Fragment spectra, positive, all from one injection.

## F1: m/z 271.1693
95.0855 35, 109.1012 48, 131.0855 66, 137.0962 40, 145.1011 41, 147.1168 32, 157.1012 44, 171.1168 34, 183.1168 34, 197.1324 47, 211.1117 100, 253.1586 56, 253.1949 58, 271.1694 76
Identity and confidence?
Peaks explained: 253.1586 C18H21O+, 211.1117 C15H15O+, 197.1324 C15H17+, 109.1012 C8H13+. Ion formula C18H23O2+; adduct and structure open. Elutes at 5.6 min.

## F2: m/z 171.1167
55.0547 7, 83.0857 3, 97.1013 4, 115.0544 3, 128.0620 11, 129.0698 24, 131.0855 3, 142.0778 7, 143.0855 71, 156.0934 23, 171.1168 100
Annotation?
Peaks explained: 143.0855 C11H11+, 129.0698 C10H9+. Ion formula C13H15+; adduct and structure open. Elutes at 5.6 min.

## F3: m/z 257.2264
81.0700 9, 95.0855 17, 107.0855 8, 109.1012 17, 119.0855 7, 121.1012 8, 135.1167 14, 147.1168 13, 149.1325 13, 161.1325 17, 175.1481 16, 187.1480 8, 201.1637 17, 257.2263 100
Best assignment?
Fragments: 201.1637 C15H21+, 161.1325 C12H17+, 109.1012 C8H13+. Ion formula C19H29+; adduct and structure open. Likely class: Steroids and steroid derivatives. Elutes at 5.7 min.

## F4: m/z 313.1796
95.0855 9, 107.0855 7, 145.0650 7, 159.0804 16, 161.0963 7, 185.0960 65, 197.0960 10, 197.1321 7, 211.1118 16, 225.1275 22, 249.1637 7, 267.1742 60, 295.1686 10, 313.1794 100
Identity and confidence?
Fragment formulas: 267.1742 C19H23O+, 225.1275 C16H17O+, 211.1118 C15H15O+, 185.0960 C13H13O+. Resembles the [M+H-H2O]+ spectrum of 7-hydroxy-1,4a-dimethyl-9-oxo-7-propan-2-yl-2,3,4,4b,5,6,10,10a-octahydrophenanthrene-1-carboxylic acid (CC(C)C1(O)C=C2C(=O)CC3C(C)(C(=O)O)CCCC3(C)C2CC1, m/z 317.2111); the precursor differs by -H4. That gives C20H25O3+. The scaffold is a hypothesis. Elutes at 5.7 min.

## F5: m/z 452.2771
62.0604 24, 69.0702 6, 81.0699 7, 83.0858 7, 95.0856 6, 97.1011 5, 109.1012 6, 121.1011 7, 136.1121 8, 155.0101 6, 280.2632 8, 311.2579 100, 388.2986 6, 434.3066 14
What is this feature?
Fragments are those of a lysophosphatidylethanolamine. Mass fits LPE 16:1, C21H42NO7P, as [M+H]+. The chain is known only by its carbons and double bonds. Elutes at 5.8 min.

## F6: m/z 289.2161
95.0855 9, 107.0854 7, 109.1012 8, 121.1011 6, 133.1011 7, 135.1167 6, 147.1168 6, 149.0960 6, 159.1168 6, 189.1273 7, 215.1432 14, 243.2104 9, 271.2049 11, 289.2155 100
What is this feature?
Fragments: 271.2049 C19H27O+, 243.2104 C18H27+, 215.1432 C15H19O+, 189.1273 C13H17O+, 109.1012 C8H13+, 95.0855 C7H11+. Ion formula C19H29O2+; adduct and structure open. Elutes at 5.6 min.

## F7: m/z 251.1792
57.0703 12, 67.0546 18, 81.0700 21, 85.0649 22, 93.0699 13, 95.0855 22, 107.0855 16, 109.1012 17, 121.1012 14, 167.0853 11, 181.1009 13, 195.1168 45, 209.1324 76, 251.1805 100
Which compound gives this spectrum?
Peaks explained: 209.1324 C16H17+, 195.1168 C15H15+, 109.1012 C8H13+, 95.0855 C7H11+, 81.0700 C6H9+, 67.0546 C5H7+. Ion formula C19H23+; adduct and structure open. Elutes at 5.6 min.

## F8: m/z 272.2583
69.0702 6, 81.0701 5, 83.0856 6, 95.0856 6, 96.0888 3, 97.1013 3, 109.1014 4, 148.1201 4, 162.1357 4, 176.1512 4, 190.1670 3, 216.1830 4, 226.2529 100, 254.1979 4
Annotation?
Ion C16H34NO2+, likely [M+H]+ of C16H33NO2; structure open. Elutes at 5.7 min.

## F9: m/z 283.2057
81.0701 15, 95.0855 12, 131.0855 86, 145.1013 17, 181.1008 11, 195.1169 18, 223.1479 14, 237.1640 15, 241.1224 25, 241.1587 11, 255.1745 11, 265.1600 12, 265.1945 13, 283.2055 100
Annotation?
Main product ions: 265.1945 C20H25+, 237.1640 C18H21+, 223.1479 C17H19+, 195.1169 C15H15+, 95.0855 C7H11+, 81.0701 C6H9+. Ion formula C20H27O+; adduct and structure open. Elutes at 5.8 min.

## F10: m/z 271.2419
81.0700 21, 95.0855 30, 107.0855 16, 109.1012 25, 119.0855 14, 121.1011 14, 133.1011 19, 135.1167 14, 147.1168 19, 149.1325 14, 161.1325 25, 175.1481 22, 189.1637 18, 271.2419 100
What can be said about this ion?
Main product ions: 109.1012 C8H13+, 95.0855 C7H11+. Ion formula C20H31+; adduct and structure open. Elutes at 5.7 min.

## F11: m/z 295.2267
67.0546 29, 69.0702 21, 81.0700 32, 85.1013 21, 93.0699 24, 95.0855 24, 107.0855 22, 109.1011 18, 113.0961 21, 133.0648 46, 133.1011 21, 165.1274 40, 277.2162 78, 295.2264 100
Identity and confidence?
Peaks explained: 277.2162 C18H29O2+, 165.1274 C11H17O+, 133.0648 C9H9O+. Ion formula C18H31O3+; adduct and structure open. Elutes at 5.6 min.

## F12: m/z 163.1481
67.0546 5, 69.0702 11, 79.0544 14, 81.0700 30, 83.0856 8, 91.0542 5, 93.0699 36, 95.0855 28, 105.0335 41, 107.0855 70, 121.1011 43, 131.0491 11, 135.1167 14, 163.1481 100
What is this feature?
Main product ions: 107.0855 C8H11+, 95.0855 C7H11+, 93.0699 C7H9+, 81.0700 C6H9+. Ion formula C12H19+; adduct and structure open. Elutes at 5.7 min.

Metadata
Source given for the study: environmental samples
Instrument: Q Exactive
Method: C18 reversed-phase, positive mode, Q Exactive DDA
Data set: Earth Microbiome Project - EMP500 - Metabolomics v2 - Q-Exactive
Tags: Earth Microbiome Project, Sequencing, Soil, Sediment, Animal, Water
